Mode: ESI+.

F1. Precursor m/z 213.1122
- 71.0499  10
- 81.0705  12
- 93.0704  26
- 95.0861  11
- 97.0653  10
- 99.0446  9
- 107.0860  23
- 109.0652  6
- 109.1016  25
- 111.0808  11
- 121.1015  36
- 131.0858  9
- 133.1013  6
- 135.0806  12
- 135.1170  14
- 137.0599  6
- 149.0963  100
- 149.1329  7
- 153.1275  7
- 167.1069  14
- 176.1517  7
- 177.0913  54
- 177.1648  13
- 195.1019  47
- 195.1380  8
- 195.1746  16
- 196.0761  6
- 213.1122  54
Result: Ion formula C11H17O4+; adduct and structure open. Observed at 686 s.
Peak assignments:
71.0499 C4H7O+ (C7H10O3 lost)
81.0705 C6H9+ (C5H8O4 lost)
93.0704 C7H9+ (C4H8O4 lost)
95.0861 C7H11+ (C4H6O4 lost)
97.0653 C6H9O+ (C5H8O3 lost)
99.0446 C5H7O2+ (C6H10O2 lost)
107.0860 C8H11+ (C3H6O4 lost)
109.0652 C7H9O+ (C4H8O3 lost)
109.1016 C8H13+ (C3H4O4 lost)
111.0808 C7H11O+ (C4H6O3 lost)
121.1015 C9H13+ (C2H4O4 lost)
131.0858 C10H11+ (CH6O4 lost)
133.1013 C10H13+ (CH4O4 lost)
135.0806 C9H11O+ (C2H6O3 lost)
135.1170 C10H15+ (CH2O4 lost)
137.0599 C8H9O2+ (C3H8O2 lost)
149.0963 C10H13O+ (CH2O2 + H2O lost)
167.1069 C10H15O2+ (CH2O2 lost)
177.0913 C11H13O2+ (2 H2O lost)
195.1019 C11H15O3+ (H2O lost)
213.1122 C11H17O4+ (precursor)

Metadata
Sample origin: Mus musculus
Mass spectrometer: Q-Exactive
Preparation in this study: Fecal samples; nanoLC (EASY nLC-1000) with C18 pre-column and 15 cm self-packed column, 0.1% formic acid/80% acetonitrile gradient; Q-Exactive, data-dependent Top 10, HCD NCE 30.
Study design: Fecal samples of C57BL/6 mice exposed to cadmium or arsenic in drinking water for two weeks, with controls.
Medium: drinking water
Strain: C57BL/6
Material: feces
Method: nanoLC Q-Exactive positive DDA
Time: 2 weeks exposure
Project: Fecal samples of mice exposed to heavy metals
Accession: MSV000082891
